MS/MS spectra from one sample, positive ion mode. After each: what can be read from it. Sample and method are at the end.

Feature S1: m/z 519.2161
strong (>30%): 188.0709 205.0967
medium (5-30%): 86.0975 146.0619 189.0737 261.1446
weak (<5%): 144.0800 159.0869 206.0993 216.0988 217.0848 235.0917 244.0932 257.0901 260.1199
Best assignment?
Not annotated. Retention time: 1.0 min.

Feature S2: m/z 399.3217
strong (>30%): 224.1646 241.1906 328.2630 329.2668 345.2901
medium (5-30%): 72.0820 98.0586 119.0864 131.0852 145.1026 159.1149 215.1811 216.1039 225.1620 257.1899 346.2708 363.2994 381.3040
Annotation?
Ion C22H43N2O4+, likely [M+H]+ of C22H42N2O4; structure open. Confidence 0.91. Retention time: 4.5 min.
Fragment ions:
  131.0852: C10H11+
  224.1646: C13H22NO2+ loss of C9H21NO2
  241.1906: C13H25N2O2+ loss of C9H18O2
  328.2630: C22H34NO+ loss of H9NO3
  345.2901: C22H37N2O+ loss of 3 H2O
  363.2994: C22H39N2O2+ loss of 2 H2O

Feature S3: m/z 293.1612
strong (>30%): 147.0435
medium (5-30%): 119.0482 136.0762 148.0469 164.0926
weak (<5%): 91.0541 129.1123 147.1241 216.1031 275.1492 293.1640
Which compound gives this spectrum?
Ion C14H21N4O3+, likely [M+H]+ of C14H20N4O3; structure open. Likely class: Cinnamic acids and derivatives. Confidence 0.94. Retention time: 1.1 min.
Chance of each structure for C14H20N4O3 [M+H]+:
  27% N=C(N)NCC(O)CCNC(=O)C=Cc1ccc(O)cc1
  4% NC(N)=NCCC(O)CNC(=O)C=Cc1ccc(O)cc1
  69% other
Fragment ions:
  119.0482: C8H7O+ loss of C6H14N4O2
  136.0762: C8H10NO+ loss of C6H11N3O2
  147.0435: C9H7O2+ loss of C5H14N4O

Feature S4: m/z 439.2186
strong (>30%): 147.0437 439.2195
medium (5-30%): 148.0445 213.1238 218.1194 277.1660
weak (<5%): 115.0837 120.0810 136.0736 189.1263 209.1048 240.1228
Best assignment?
Ion C20H31N4O7+, likely [M+H]+ of C20H30N4O7; structure open. Confidence 0.94. Retention time: 1.2 min.
Chance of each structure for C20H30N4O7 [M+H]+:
  20% N=C(N)NCCCCNC(=O)C=Cc1ccc(OC2OC(CO)C(O)C(O)C2O)cc1 (in silico)
  80% other
Fragment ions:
  120.0810: C8H10N+
  147.0437: C9H7O2+
  213.1238: C10H17N2O3+
  277.1660: C14H21N4O2+ loss of C6H10O5
  439.2195: C20H31N4O7+ precursor

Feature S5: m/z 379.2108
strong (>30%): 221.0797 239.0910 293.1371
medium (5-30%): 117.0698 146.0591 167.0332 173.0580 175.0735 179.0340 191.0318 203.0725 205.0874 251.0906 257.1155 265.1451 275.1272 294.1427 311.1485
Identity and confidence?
Ion C21H31O6+, likely [M+H]+ of C21H30O6; structure open. Confidence 0.93. Retention time: 5.7 min.
Fragment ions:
  117.0698: C9H9+
  167.0332: C8H7O4+
  179.0340: C9H7O4+
  221.0797: C12H13O4+ loss of C9H18O2
  239.0910: C12H15O5+ loss of C9H16O
  251.0906: C13H15O5+ loss of C8H16O
  275.1272: C16H19O4+ loss of C5H12O2
  293.1371: C16H21O5+ loss of C5H10O
  311.1485: C16H23O6+ loss of C5H8

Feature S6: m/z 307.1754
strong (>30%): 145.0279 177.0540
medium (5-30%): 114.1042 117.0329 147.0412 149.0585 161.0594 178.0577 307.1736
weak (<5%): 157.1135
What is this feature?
Level 3: C15H22N4O3 | [M+H]+ | Feruloyl agmatine or isomer | COc1cc(C=CC(=O)NCCCCN=C(N)N)ccc1O. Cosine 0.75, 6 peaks. Retention time: 2.1 min.
Fragment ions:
  117.0329: C8H5O+ loss of C7H18N4O2
  145.0279: C9H5O2+ loss of C6H18N4O
  149.0585: C9H9O2+ loss of C6H14N4O
  177.0540: C10H9O3+ loss of C5H14N4
  307.1736: C15H23N4O3+ precursor

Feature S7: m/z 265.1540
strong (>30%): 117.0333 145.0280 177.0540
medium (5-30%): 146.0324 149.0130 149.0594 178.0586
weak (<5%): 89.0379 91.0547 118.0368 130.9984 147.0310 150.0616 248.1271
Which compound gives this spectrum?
Level 2: Feruloylputrescine | C14H20N2O3 | [M+H]+ | COc1cc(C=CC(=O)NCCCCN)ccc1O. Belongs to Phenylpropanoids and polyketides / Cinnamic acids and derivatives. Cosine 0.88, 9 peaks. Retention time: 2.0 min.
Fragment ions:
  89.0379: C7H5+ loss of C7H16N2O3
  117.0333: C8H5O+ loss of C6H16N2O2
  145.0280: C9H5O2+ loss of C5H16N2O
  149.0594: C9H9O2+ (*C=Cc1ccc(O)c(OC)c1)
  177.0540: C10H9O3+ feruloyl acylium
  248.1271: C14H18NO3+ loss of NH3

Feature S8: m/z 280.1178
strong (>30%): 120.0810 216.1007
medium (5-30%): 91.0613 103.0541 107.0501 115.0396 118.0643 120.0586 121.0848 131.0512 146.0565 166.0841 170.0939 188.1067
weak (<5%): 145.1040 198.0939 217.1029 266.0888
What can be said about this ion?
Ion C14H18NO5+, likely [M+H]+ of C14H17NO5; structure open. Confidence 0.91. Retention time: 4.0 min.
Fragment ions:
  103.0541: C8H7+ loss of C6H11NO5
  115.0396: C5H7O3+ loss of C9H11NO2
  118.0643: C8H8N+ loss of C6H10O5
  120.0810: C8H10N+ loss of C6H8O5
  188.1067: C12H14NO+ loss of C2H4O4
  216.1007: C13H14NO2+ loss of CH2O2 + H2O

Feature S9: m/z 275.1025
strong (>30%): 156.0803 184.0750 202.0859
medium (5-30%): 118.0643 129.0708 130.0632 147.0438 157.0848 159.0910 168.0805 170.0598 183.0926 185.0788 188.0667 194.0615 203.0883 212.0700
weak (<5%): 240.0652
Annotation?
C14H15N2O4+ fits the precursor and fragments; [M+H]+ of C14H14N2O4. Structure not assigned. Retention time: 3.0 min.
Fragment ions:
  118.0643: C8H8N+ loss of C6H7NO4
  147.0438: C9H7O2+ loss of C5H8N2O2
  156.0803: C11H10N+ loss of C3H5NO4
  159.0910: C10H11N2+ loss of C4H4O4
  168.0805: C12H10N+ loss of C2H5NO4
  170.0598: C11H8NO+ loss of C3H7NO3
  184.0750: C12H10NO+ loss of C2H5NO3
  202.0859: C12H12NO2+ loss of C2H3NO2
  212.0700: C13H10NO2+ loss of CH5NO2
  240.0652: C14H10NO3+ loss of H2O + NH3

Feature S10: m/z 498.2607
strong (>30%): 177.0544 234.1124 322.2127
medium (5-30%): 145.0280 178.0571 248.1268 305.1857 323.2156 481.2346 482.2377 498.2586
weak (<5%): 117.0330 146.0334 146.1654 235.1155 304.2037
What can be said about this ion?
Composition C27H36N3O6+; not identified further. Likely class: Phenols. Confidence 1.00. Retention time: 4.0 min.
Fragment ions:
  145.0280: C9H5O2+
  177.0544: C10H9O3+
  234.1124: C13H16NO3+
  248.1268: C14H18NO3+
  305.1857: C17H25N2O3+ loss of C10H11NO3
  322.2127: C17H28N3O3+ loss of C10H8O3
  498.2586: C27H36N3O6+ precursor

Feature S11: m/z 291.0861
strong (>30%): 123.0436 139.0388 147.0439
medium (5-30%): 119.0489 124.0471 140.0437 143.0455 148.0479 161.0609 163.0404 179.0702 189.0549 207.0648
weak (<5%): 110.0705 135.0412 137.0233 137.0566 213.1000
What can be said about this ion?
Level 2: epicatechin | C15H14O6 | [M+H]+ | Oc1cc(O)c2c(c1)OC(c1ccc(O)c(O)c1)C(O)C2 Alternative with the same formula: 3`,4,4`,5,7-Pentahydroxyflavan (Oc1cc(O)c2c(c1)OC(c1ccc(O)c(O)c1)CC2O). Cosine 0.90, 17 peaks. Retention time: 1.8 min.
Fragment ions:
  119.0489: C8H7O+ loss of C7H8O5
  123.0436: C7H7O2+ loss of C8H8O4
  137.0233: C7H5O3+ loss of C8H10O3
  139.0388: C7H7O3+ loss of C8H8O3
  147.0439: C9H7O2+ loss of C6H8O4
  179.0702: C10H11O3+ loss of C5H4O3
  189.0549: C11H9O3+ loss of C4H6O3
  207.0648: C11H11O4+ loss of C4H4O2

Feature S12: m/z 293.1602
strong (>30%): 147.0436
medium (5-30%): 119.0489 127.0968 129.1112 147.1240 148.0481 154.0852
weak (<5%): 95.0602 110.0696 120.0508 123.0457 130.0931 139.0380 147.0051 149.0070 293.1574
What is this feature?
Ion C14H21N4O3+, likely [M+H]+ of C14H20N4O3; structure open. Likely class: Cinnamic acids and derivatives. Confidence 0.94. Retention time: 0.8 min.
Chance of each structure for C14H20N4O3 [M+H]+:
  27% N=C(N)NCC(O)CCNC(=O)C=Cc1ccc(O)cc1
  4% NC(N)=NCCC(O)CNC(=O)C=Cc1ccc(O)cc1
  69% other
Fragment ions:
  119.0489: C8H7O+ loss of C6H14N4O2
  127.0968: C5H11N4+ loss of C9H10O3
  147.0436: C9H7O2+ loss of C5H14N4O
  147.1240: C5H15N4O+ loss of C9H6O2
  154.0852: C8H12NO2+ loss of C6H9N3O
  293.1574: C14H21N4O3+ precursor

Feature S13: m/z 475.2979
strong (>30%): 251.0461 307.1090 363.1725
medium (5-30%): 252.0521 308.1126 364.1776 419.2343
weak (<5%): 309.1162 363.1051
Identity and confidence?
Ion C28H44O4P+, likely [M+H]+ of C28H43O4P; structure open. Likely class: Organic phosphoric acids and derivatives. Confidence 0.90. Retention time: 8.4 min.
Chance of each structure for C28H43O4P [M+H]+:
  30% bis(2,4-ditert-butylphenyl) hydrogen phosphate, CC(C)(C)c1ccc(OP(=O)(O)Oc2ccc(C(C)(C)C)cc2C(C)(C)C)c(C(C)(C)C)c1
  7% bis(2,6-ditert-butylphenyl) hydrogen phosphate, CC(C)(C)c1cccc(C(C)(C)C)c1OP(=O)(O)Oc1c(C(C)(C)C)cccc1C(C)(C)C
  4% CC(C)(C)CC(C)(C)c1ccc(OP(=O)(O)Oc2ccc(C(C)(C)CC(C)(C)C)cc2)cc1
  3% bis(3,5-ditert-butylphenyl) hydrogen phosphate, CC(C)(C)c1cc(OP(=O)(O)Oc2cc(C(C)(C)C)cc(C(C)(C)C)c2)cc(C(C)(C)C)c1
  56% other
Fragment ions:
  251.0461: C12H12O4P+
  307.1090: C16H20O4P+ loss of C12H24
  363.1725: C20H28O4P+ loss of C8H16
  419.2343: C24H36O4P+ loss of C4H8

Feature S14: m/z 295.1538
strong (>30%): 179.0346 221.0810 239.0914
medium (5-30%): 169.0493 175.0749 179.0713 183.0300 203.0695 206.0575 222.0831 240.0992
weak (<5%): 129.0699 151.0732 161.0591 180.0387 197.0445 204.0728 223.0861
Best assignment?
Ion C16H23O5+, likely [M+H]+ of C16H22O5; structure open. Confidence 0.99. Retention time: 7.9 min.
Fragment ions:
  129.0699: C10H9+ loss of C6H14O5
  169.0493: C8H9O4+ loss of C8H14O
  175.0749: C11H11O2+ loss of C5H12O3
  197.0445: C9H9O5+ loss of C7H14
  221.0810: C12H13O4+ loss of C4H10O
  239.0914: C12H15O5+ loss of C4H8

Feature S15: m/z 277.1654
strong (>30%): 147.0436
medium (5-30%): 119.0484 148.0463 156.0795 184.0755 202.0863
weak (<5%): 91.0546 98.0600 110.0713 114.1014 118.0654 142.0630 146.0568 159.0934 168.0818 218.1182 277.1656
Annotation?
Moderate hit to Coumaroyl agmatine, NC(N)=NCCCCNC(=O)C=Cc1ccc(O)cc1; C14H20N4O2 as [M+H]+. The formula is firmer than the structure. Compound class: Phenylpropanoids and polyketides / Cinnamic acids and derivatives. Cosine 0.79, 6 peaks. Retention time: 1.5 min.
Fragment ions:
  91.0546: C7H7+ loss of C7H14N4O2
  114.1014: C5H12N3+ loss of C9H9NO2
  119.0484: C8H7O+ loss of C6H14N4O
  147.0436: C9H7O2+ loss of C5H14N4
  277.1656: C14H21N4O2+ precursor

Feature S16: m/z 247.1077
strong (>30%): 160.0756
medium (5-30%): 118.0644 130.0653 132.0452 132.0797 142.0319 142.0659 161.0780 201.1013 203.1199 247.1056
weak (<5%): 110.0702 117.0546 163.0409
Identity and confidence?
Ion C13H15N2O3+, likely [M+H]+ of C13H14N2O3; structure open. Likely class: Indoles and derivatives. Confidence 0.95. Retention time: 0.8 min.
Fragment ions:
  118.0644: C8H8N+ loss of C5H7NO3
  130.0653: C9H8N+ loss of C4H7NO3
  132.0797: C9H10N+ loss of C4H5NO3
  160.0756: C10H10NO+ loss of C3H5NO2
  201.1013: C12H13N2O+ loss of CH2O2
  247.1056: C13H15N2O3+ precursor

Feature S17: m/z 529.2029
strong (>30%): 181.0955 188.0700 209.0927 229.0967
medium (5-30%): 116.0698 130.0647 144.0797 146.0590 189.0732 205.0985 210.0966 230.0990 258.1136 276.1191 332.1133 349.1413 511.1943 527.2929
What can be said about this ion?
Ion C23H33N2O12+, likely [M+H]+ of C23H32N2O12; structure open. Confidence 0.98. Retention time: 0.8 min.
Fragment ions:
  116.0698: C5H10NO2+
  130.0647: C9H8N+
  144.0797: C10H10N+
  146.0590: C9H8NO+
  188.0700: C11H10NO2+
  229.0967: C13H13N2O2+
  258.1136: C18H14N2+•
  332.1133: C17H18NO6+ loss of C6H15NO6
  349.1413: C22H21O4+ loss of CH12N2O8

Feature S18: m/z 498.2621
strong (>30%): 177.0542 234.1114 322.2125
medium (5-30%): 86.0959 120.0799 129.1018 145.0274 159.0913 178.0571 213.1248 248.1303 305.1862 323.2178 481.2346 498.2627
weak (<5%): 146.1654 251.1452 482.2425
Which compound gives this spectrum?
Composition C27H36N3O6+; not identified further. Confidence 1.00. Retention time: 3.9 min.
Fragment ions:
  86.0959: C5H12N+
  120.0799: C8H10N+
  129.1018: C6H13N2O+
  145.0274: C9H5O2+
  146.1654: C7H20N3+
  159.0913: C10H11N2+
  177.0542: C10H9O3+
  234.1114: C13H16NO3+
  305.1862: C17H25N2O3+ loss of C10H11NO3
  322.2125: C17H28N3O3+ loss of C10H8O3
  498.2627: C27H36N3O6+ precursor

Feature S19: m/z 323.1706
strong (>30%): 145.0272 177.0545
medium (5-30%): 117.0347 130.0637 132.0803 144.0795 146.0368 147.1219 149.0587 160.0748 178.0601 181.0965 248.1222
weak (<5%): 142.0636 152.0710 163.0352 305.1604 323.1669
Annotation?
Best formula C15H22N4O4 as [M+H]+; not identified further. Retention time: 0.9 min.
Fragment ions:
  132.0803: C9H10N+ loss of C6H13N3O4
  144.0795: C10H10N+ loss of C5H13N3O4
  145.0272: C9H5O2+ loss of C6H18N4O2
  149.0587: C9H9O2+ loss of C6H14N4O2
  152.0710: C8H10NO2+ loss of C7H13N3O2
  160.0748: C10H10NO+ loss of C5H13N3O3
  177.0545: C10H9O3+ loss of C5H14N4O
  181.0965: C9H13N2O2+ loss of C6H10N2O2
  305.1604: C15H21N4O3+ loss of H2O
  323.1669: C15H23N4O4+ precursor

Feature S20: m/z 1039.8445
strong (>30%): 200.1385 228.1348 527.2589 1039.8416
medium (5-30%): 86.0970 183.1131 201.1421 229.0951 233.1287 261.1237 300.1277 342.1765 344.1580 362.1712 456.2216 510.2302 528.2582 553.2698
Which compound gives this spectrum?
Not annotated. Retention time: 4.2 min.

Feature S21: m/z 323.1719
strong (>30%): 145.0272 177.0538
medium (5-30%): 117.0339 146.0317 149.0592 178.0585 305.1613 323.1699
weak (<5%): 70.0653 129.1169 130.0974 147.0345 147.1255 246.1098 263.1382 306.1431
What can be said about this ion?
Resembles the [M+H]+ spectrum of Feruloyl agmatine (COc1cc(C=CC(=O)NCCCCN=C(N)N)ccc1O, m/z 307.1765); the precursor differs by +O. Ion C15H23N4O4+, neutral C15H22N4O4. Probably an extra oxygen (hydroxylated or oxidized form); the site is not known. The formula is firmer than the structure. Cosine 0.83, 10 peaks. Retention time: 1.9 min.
Fragment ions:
  117.0339: C8H5O+
  130.0974: C5H12N3O+ loss of C10H11NO3
  145.0272: C9H5O2+ loss of C6H18N4O2
  149.0592: C9H9O2+ loss of C6H14N4O2
  177.0538: C10H9O3+ loss of C5H14N4O
  263.1382: C14H19N2O3+ loss of CH4N2O
  306.1431: C15H20N3O4+ loss of NH3
  323.1699: C15H23N4O4+ precursor

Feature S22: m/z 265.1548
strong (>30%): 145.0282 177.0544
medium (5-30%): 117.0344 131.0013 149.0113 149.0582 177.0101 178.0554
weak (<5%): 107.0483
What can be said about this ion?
Feruloylputrescine, COc1cc(C=CC(=O)NCCCCN)ccc1O; C14H20N2O3, [M+H]+. No standard was run. Likely class: Cinnamic acids and derivatives. Confidence 0.95. Retention time: 1.5 min.
Chance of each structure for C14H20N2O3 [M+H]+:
  95% Feruloylputrescine, COc1cc(C=CC(=O)NCCCCN)ccc1O
  5% other
Fragment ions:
  107.0483: C7H7O+ loss of C7H14N2O2
  145.0282: C9H5O2+ loss of C5H16N2O
  177.0544: C10H9O3+ feruloyl acylium

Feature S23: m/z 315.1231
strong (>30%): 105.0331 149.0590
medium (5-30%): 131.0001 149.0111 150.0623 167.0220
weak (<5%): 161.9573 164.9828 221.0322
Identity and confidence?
Diethylene glycol dibenzoate, O=C(OCCOCCOC(=O)c1ccccc1)c1ccccc1 or a close isomer (C18H18O5, [M+H]+). Confidence 0.94. Retention time: 13.6 min.
Chance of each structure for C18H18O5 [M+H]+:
  41% Diethylene glycol dibenzoate, O=C(OCCOCCOC(=O)c1ccccc1)c1ccccc1
  59% other
Fragment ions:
  105.0331: C7H5O+
  149.0590: C9H9O2+ loss of C9H10O3

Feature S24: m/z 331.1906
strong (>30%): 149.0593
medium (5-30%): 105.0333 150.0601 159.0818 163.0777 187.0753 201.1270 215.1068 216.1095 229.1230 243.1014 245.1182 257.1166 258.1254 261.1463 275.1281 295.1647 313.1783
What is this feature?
Composition C20H27O4+; not identified further. Confidence 1.00. Retention time: 6.8 min.
Fragment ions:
  105.0333: C7H5O+
  149.0593: C9H9O2+ loss of C11H18O2
  187.0753: C12H11O2+ loss of C8H16O2
  201.1270: C14H17O+ loss of C6H10O3
  215.1068: C14H15O2+ loss of C6H12O2
  243.1014: C15H15O3+ loss of C5H12O
  257.1166: C16H17O3+ loss of C4H10O
  275.1281: C16H19O4+ loss of C4H8
  313.1783: C20H25O3+ loss of H2O

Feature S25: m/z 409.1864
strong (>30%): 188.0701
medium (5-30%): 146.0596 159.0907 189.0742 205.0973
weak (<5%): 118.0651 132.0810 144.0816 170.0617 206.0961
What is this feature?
Composition C22H25N4O4+; not identified further. Likely class: Indoles and derivatives. Confidence 0.99. Retention time: 1.0 min.
Chance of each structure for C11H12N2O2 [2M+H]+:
  30% Tryptophan, NC(Cc1c[nH]c2ccccc12)C(=O)O
  70% other
Fragment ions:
  146.0596: C9H8NO+
  159.0907: C10H11N2+
  188.0701: C11H10NO2+
  205.0973: C11H13N2O2+

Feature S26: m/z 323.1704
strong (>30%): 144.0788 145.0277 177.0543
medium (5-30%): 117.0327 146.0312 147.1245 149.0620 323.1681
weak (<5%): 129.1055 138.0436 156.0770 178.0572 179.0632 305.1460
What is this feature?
Ion C15H23N4O4+, likely [M+H]+ of C15H22N4O4; structure open. Likely class: Cinnamic acids and derivatives. Confidence 0.96. Retention time: 1.2 min.
Chance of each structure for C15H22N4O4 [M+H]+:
  11% COc1cc(C=CC(=O)NCCC(O)CNC(=N)N)ccc1O (in silico)
  3% COc1cc(C=CC(=O)NCC(O)CCNC(=N)N)ccc1O (in silico)
  86% other
Fragment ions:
  117.0327: C8H5O+
  145.0277: C9H5O2+ loss of C6H18N4O2
  147.1245: C5H15N4O+ loss of C10H8O3
  177.0543: C10H9O3+ loss of C5H14N4O
  323.1681: C15H23N4O4+ precursor

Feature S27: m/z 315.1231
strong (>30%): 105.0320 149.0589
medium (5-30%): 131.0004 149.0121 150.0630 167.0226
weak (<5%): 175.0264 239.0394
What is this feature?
Diethylene glycol dibenzoate, O=C(OCCOCCOC(=O)c1ccccc1)c1ccccc1 or a close isomer (C18H18O5, [M+H]+). Confidence 0.94. Retention time: 13.6 min.
Chance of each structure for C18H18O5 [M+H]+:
  41% Diethylene glycol dibenzoate, O=C(OCCOCCOC(=O)c1ccccc1)c1ccccc1
  59% other
Fragment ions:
  149.0589: C9H9O2+ loss of C9H10O3

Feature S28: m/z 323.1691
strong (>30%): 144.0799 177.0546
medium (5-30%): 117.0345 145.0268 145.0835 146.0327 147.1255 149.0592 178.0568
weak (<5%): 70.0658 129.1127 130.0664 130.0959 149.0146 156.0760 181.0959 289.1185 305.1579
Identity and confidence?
Ion C15H23N4O4+, likely [M+H]+ of C15H22N4O4; structure open. Confidence 0.95. Retention time: 1.2 min.
Chance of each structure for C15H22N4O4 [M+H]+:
  11% COc1cc(C=CC(=O)NCCC(O)CNC(=N)N)ccc1O (in silico)
  3% COc1cc(C=CC(=O)NCC(O)CCNC(=N)N)ccc1O (in silico)
  86% other
Fragment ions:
  144.0799: C10H10N+ loss of C5H13N3O4
  149.0592: C9H9O2+ loss of C6H14N4O2
  177.0546: C10H9O3+ loss of C5H14N4O

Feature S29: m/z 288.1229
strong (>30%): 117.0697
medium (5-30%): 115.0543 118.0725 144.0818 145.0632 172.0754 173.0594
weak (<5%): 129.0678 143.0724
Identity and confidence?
Ion C16H18NO4+, likely [M+H]+ of C16H17NO4; structure open. Confidence 0.96. Retention time: 5.0 min.
Fragment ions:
  115.0543: C9H7+ loss of C7H11NO4
  117.0697: C9H9+ loss of C7H9NO4
  172.0754: C11H10NO+ loss of C5H8O3
  173.0594: C11H9O2+ loss of C5H9NO2

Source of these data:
Source given for the study: food fermentation metagenome
Acquired on: maXis
Study design: Untargeted LC-MS/MS metabolomics of commercial and homemade fermented beverages and related liquid foods (beer, wine, kombucha, spirits, kefir and others) from the Global FoodOmics project. Samples differ by product type and there is no experimental intervention.
Preparation in this study: Ethanol extraction of fermented liquids; C18 reversed-phase UHPLC, Bruker maXis Impact, positive polarity LC-MS/MS.
Sample: food ontology: beer; material: Beer; method: C18 RP-UHPLC, positive mode, maXis Impact; setting: beverage; extract: ethanol
Study: GFOP - Food - Plate3 fermentedLQ
MassIVE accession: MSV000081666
